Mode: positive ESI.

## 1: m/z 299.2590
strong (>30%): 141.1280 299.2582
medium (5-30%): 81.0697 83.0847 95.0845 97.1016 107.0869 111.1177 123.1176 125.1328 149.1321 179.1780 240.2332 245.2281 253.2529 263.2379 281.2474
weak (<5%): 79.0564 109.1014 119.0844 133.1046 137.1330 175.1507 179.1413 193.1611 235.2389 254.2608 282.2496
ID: The ion is C18H35O3+. Retention 400 s.
Fragment ions: m/z 299.2582 C18H35O3+ (precursor) | m/z 281.2474 C18H33O2+ | m/z 263.2379 C18H31O+ | m/z 253.2529 C17H33O+ | m/z 245.2281 C18H29+ | m/z 149.1321 C11H17+ | m/z 141.1280 C9H17O+ | m/z 137.1330 C10H17+ | m/z 125.1328 C9H17+ | m/z 123.1176 C9H15+ | m/z 111.1177 C8H15+ | m/z 109.1014 C8H13+ | m/z 107.0869 C8H11+ | m/z 97.1016 C7H13+ | m/z 81.0697 C6H9+

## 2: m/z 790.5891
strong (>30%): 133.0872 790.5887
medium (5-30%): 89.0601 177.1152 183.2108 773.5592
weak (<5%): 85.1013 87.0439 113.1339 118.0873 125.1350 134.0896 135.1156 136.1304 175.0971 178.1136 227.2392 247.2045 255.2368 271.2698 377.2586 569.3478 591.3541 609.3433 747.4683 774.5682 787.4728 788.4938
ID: The ion is C39H84NO14+. Retention 409 s.
Fragment ions: m/z 790.5887 C39H84NO14+ (precursor) | m/z 183.2108 C13H27+ | m/z 177.1152 C11H15NO+• | m/z 175.0971 C8H15O4+ | m/z 133.0872 C6H13O3+ | m/z 113.1339 C8H17+ | m/z 89.0601 C4H9O2+ | m/z 87.0439 C4H7O2+ | m/z 85.1013 C6H13+

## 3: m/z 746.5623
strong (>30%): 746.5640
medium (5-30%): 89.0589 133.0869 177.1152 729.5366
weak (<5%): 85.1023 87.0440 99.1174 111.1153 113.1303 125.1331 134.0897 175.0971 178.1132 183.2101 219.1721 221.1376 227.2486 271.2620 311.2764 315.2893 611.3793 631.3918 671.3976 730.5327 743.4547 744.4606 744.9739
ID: The ion is C37H80NO13+. Retention 410 s.
Fragment ions: m/z 746.5640 C37H80NO13+ (precursor) | m/z 730.5327 C36H76NO13+ | m/z 729.5366 C37H77O13+ | m/z 315.2893 C19H39O3+ | m/z 177.1152 C11H15NO+• | m/z 175.0971 C8H15O4+ | m/z 133.0869 C6H13O3+ | m/z 125.1331 C9H17+ | m/z 99.1174 C7H15+ | m/z 87.0440 C4H7O2+ | m/z 85.1023 C6H13+

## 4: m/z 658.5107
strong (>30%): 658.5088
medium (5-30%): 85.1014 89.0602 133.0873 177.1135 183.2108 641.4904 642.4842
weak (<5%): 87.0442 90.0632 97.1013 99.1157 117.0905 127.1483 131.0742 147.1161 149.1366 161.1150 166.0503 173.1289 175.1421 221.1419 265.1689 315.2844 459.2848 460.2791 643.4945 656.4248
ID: The ion is C33H72NO11+. Likely class: Organooxygen compounds. Retention 413 s.
Fragment ions: m/z 658.5088 C33H72NO11+ (precursor) | m/z 642.4842 C32H68NO11+ | m/z 460.2791 C19H42NO11+ | m/z 221.1419 C13H19NO2+• | m/z 183.2108 C13H27+ | m/z 177.1135 C8H17O4+ | m/z 166.0503 C8H8NO3+ | m/z 133.0873 C6H13O3+ | m/z 127.1483 C9H19+ | m/z 117.0905 C6H13O2+ | m/z 97.1013 C7H13+ | m/z 89.0602 C4H9O2+ | m/z 87.0442 C4H7O2+ | m/z 85.1014 C6H13+

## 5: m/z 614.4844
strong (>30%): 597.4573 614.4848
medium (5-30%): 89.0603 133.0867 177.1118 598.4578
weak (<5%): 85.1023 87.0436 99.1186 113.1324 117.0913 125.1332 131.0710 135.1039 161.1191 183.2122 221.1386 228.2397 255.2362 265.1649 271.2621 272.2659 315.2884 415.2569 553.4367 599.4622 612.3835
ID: The ion is C31H68NO10+. Retention 414 s.
Fragment ions: m/z 614.4848 C31H68NO10+ (precursor) | m/z 597.4573 C31H65O10+ | m/z 415.2569 C18H39O10+ | m/z 221.1386 C10H21O5+ | m/z 183.2122 C13H27+ | m/z 133.0867 C6H13O3+ | m/z 113.1324 C8H17+ | m/z 89.0603 C4H9O2+ | m/z 87.0436 C4H7O2+ | m/z 85.1023 C6H13+

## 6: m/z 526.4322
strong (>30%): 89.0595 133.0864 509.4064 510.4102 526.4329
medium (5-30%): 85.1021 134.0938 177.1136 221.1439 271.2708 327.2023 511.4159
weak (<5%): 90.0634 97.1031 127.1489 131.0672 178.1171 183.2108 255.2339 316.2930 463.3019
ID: C27H60NO8+; most likely C27H56O8 as [M+NH4]+. No structure assigned. Retention 416 s.
Fragment ions: m/z 526.4329 C27H60NO8+ (precursor) | m/z 509.4064 C27H57O8+ | m/z 327.2023 C14H31O8+ | m/z 255.2339 C16H31O2+ | m/z 85.1021 C6H13+
Ranked candidates for C27H56O8 [M+NH4]+: CCCCCCCCCCCCCOCCOCCOCCOCCOCCOCCOCCO 0.23 | CC(C)CCCCCCCCCCOCCOCCOCCOCCOCCOCCOCCO 0.16 | not listed 0.61

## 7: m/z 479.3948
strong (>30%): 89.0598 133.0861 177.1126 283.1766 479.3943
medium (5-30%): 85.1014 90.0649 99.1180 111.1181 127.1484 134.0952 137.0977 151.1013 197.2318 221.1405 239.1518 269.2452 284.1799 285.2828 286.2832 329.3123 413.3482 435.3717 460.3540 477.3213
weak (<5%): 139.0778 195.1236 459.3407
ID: C26H55O7+; most likely C26H54O7 as [M+H]+. No structure assigned. Retention 438 s.
Fragment ions: m/z 479.3943 C26H55O7+ (precursor) | m/z 435.3717 C24H51O6+ | m/z 283.1766 C12H27O7+ | m/z 195.1236 C8H19O5+ | m/z 137.0977 C9H13O+ | m/z 127.1484 C9H19+ | m/z 111.1181 C8H15+ | m/z 99.1180 C7H15+ | m/z 85.1014 C6H13+
Ranked candidates for C26H54O7 [M+H]+: 3,6,9,12,15,18-Hexaoxadotriacontan-1-ol, CCCCCCCCCCCCCCOCCOCCOCCOCCOCCOCCO 0.47 | not listed 0.53

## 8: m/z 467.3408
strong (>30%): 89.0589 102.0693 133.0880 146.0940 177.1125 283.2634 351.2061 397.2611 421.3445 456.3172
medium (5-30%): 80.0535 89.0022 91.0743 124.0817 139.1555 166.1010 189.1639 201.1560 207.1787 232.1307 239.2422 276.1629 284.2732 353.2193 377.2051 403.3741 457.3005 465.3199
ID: Unassigned. Retention 443 s.

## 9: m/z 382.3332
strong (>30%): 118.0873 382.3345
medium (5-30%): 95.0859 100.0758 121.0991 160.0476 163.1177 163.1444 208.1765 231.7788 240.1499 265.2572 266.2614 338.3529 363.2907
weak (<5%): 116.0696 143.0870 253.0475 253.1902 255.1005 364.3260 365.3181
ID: C23H44NO3+; most likely C23H43NO3 as [M+H]+. No structure assigned. Retention 449 s.
Fragment ions: m/z 382.3345 C23H44NO3+ (precursor) | m/z 143.0870 C11H11+ | m/z 118.0873 C5H12NO2+ | m/z 100.0758 C5H10NO+ | m/z 95.0859 C7H11+

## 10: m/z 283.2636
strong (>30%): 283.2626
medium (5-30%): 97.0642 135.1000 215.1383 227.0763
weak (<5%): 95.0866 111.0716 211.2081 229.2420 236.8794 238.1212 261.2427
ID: No annotation. Retention 451 s.

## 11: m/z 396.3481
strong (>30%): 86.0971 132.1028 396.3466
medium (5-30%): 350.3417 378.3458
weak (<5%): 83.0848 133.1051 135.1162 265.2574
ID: C24H45NO3, seen as [M+H]+: FA 18:1 amide of leucine. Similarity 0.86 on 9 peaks. Retention 460 s.
Fragment ions: m/z 396.3466 C24H46NO3+ (precursor) | m/z 350.3417 C23H44NO+ | m/z 132.1028 C6H14NO2+ | m/z 86.0971 C5H12N+

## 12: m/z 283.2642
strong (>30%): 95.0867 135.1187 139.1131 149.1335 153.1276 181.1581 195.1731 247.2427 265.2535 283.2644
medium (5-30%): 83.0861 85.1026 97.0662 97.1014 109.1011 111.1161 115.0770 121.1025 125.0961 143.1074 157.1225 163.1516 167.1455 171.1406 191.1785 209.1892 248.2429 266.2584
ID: The ion is C18H35O2+. Retention 461 s.
Fragment ions: m/z 283.2644 C18H35O2+ (precursor) | m/z 265.2535 C18H33O+ | m/z 247.2427 C18H31+ | m/z 157.1225 C9H17O2+ | m/z 153.1276 C10H17O+ | m/z 149.1335 C11H17+ | m/z 143.1074 C8H15O2+ | m/z 139.1131 C9H15O+ | m/z 125.0961 C8H13O+ | m/z 121.1025 C9H13+ | m/z 109.1011 C8H13+ | m/z 97.1014 C7H13+ | m/z 97.0662 C6H9O+ | m/z 95.0867 C7H11+ | m/z 83.0861 C6H11+

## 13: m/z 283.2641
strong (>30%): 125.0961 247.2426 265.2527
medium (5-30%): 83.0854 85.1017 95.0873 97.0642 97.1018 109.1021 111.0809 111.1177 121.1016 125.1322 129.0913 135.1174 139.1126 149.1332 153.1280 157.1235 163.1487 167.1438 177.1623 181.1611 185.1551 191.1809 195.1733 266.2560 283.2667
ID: The ion is C18H35O2+. Retention 462 s.
Fragment ions: m/z 283.2667 C18H35O2+ (precursor) | m/z 265.2527 C18H33O+ | m/z 247.2426 C18H31+ | m/z 185.1551 C11H21O2+ | m/z 167.1438 C11H19O+ | m/z 157.1235 C9H17O2+ | m/z 153.1280 C10H17O+ | m/z 149.1332 C11H17+ | m/z 139.1126 C9H15O+ | m/z 135.1174 C10H15+ | m/z 129.0913 C7H13O2+ | m/z 125.1322 C9H17+ | m/z 125.0961 C8H13O+ | m/z 121.1016 C9H13+ | m/z 111.1177 C8H15+ | m/z 111.0809 C7H11O+ | m/z 109.1021 C8H13+ | m/z 97.1018 C7H13+ | m/z 85.1017 C6H13+ | m/z 83.0854 C6H11+

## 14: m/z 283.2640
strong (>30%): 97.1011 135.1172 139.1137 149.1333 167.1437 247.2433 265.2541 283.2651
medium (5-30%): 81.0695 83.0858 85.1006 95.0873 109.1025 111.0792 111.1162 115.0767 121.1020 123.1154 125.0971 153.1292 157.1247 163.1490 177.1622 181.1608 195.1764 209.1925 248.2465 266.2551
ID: The ion is C18H35O2+. Retention 464 s.
Fragment ions: m/z 283.2651 C18H35O2+ (precursor) | m/z 265.2541 C18H33O+ | m/z 247.2433 C18H31+ | m/z 167.1437 C11H19O+ | m/z 149.1333 C11H17+ | m/z 135.1172 C10H15+ | m/z 125.0971 C8H13O+ | m/z 121.1020 C9H13+ | m/z 115.0767 C6H11O2+ | m/z 109.1025 C8H13+ | m/z 97.1011 C7H13+ | m/z 85.1006 C6H13+ | m/z 83.0858 C6H11+ | m/z 81.0695 C6H9+

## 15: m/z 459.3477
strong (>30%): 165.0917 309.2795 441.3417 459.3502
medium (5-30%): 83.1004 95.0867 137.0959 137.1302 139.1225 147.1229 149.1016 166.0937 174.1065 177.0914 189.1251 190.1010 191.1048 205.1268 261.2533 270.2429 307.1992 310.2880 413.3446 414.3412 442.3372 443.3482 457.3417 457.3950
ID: The ion is C29H47O4+. Retention 466 s.
Fragment ions: m/z 459.3502 C29H47O4+ (precursor) | m/z 413.3446 C28H45O2+ | m/z 309.2795 C20H37O2+ | m/z 177.0914 C11H13O2+ | m/z 165.0917 C10H13O2+ | m/z 137.0959 C9H13O+ | m/z 95.0867 C7H11+

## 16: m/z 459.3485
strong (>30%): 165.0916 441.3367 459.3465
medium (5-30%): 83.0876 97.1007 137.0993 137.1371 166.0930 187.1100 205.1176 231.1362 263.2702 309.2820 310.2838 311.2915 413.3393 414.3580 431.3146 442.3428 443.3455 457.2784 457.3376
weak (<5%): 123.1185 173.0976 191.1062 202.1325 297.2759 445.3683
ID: The ion is C29H47O4+. Retention 466 s.
Fragment ions: m/z 459.3465 C29H47O4+ (precursor) | m/z 441.3367 C29H45O3+ | m/z 173.0976 C12H13O+ | m/z 165.0916 C10H13O2+ | m/z 97.1007 C7H13+

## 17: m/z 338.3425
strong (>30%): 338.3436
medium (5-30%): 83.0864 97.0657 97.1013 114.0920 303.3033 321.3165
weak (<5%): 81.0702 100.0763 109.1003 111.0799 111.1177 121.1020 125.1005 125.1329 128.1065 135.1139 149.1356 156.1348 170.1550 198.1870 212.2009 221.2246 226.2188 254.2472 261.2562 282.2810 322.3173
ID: C22H44NO+; most likely C22H43NO as [M+H]+. No structure assigned. Likely class: Fatty Acyls. Retention 502 s.
Fragment ions: m/z 338.3436 C22H44NO+ (precursor) | m/z 321.3165 C22H41O+ | m/z 282.2810 C18H36NO+ | m/z 212.2009 C13H26NO+ | m/z 198.1870 C12H24NO+ | m/z 170.1550 C10H20NO+ | m/z 125.1329 C9H17+ | m/z 121.1020 C9H13+ | m/z 114.0920 C6H12NO+ | m/z 111.1177 C8H15+ | m/z 100.0763 C5H10NO+ | m/z 97.1013 C7H13+ | m/z 97.0657 C6H9O+ | m/z 83.0864 C6H11+ | m/z 81.0702 C6H9+

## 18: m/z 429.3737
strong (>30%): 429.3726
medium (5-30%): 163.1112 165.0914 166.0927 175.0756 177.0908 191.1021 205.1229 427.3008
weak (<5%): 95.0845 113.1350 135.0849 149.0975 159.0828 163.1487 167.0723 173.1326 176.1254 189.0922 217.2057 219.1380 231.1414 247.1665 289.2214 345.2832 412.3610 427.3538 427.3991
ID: The ion is C29H49O2+. Retention 548 s.
Fragment ions: m/z 429.3726 C29H49O2+ (precursor) | m/z 219.1380 C14H19O2+ | m/z 205.1229 C13H17O2+ | m/z 189.0922 C12H13O2+ | m/z 177.0908 C11H13O2+ | m/z 175.0756 C11H11O2+ | m/z 173.1326 C13H17+ | m/z 165.0914 C10H13O2+ | m/z 163.1487 C12H19+ | m/z 149.0975 C10H13O+

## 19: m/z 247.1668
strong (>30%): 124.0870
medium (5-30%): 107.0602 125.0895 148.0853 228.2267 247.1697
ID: The ion is C12H19N6+. Retention 577 s.
Fragment ions: m/z 247.1697 C12H19N6+ (precursor) | m/z 124.0870 C6H10N3+ | m/z 107.0602 C6H7N2+

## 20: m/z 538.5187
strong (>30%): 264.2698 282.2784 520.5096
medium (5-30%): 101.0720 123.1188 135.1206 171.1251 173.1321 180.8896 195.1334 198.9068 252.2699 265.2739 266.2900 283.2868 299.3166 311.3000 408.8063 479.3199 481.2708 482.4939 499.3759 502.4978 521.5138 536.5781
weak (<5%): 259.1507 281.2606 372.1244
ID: Head-group and chain ions give ceramide: Cer 18:1;O2/16:0, C34H67NO3, [M+H]+. Retention 594 s.
Fragment ions: m/z 520.5096 C34H66NO2+ | m/z 482.4939 C31H64NO2+ | m/z 264.2698 C18H34N+ | m/z 252.2699 C17H34N+

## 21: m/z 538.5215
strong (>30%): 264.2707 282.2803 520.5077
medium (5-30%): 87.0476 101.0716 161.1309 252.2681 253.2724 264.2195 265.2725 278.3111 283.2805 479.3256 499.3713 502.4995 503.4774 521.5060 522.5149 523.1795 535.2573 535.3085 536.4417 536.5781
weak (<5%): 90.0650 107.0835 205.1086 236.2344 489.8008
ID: Head-group and chain ions give ceramide: Cer 18:1;O2/16:0, C34H67NO3, [M+H]+. Double-bond positions are not determined. Retention 595 s.
Fragment ions: m/z 502.4995 C34H64NO+ | m/z 282.2803 C18H36NO+ | m/z 264.2707 C18H34N+

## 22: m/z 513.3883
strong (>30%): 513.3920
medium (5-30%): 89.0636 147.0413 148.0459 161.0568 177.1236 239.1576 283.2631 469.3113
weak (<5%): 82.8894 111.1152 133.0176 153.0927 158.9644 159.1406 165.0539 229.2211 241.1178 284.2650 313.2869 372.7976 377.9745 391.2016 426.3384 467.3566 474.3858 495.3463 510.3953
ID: No annotation. Retention 610 s.

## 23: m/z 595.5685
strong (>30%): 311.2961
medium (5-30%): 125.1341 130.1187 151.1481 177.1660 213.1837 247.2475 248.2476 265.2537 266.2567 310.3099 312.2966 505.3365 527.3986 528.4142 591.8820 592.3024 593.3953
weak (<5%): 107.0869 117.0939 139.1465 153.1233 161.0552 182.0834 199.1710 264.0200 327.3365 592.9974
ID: The ion is C38H75O4+. Retention 628 s.
Fragment ions: m/z 311.2961 C20H39O2+ | m/z 265.2537 C18H33O+ | m/z 199.1710 C12H23O2+ | m/z 151.1481 C11H19+ | m/z 107.0869 C8H11+

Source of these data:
Sample origin: Homo sapiens
Mass spectrometer: maXis
Study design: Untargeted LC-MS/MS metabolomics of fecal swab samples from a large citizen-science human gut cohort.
Material: feces
Clinical group: healthy
Extract: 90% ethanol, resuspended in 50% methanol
Project: AmericanGut3K dataset
MassIVE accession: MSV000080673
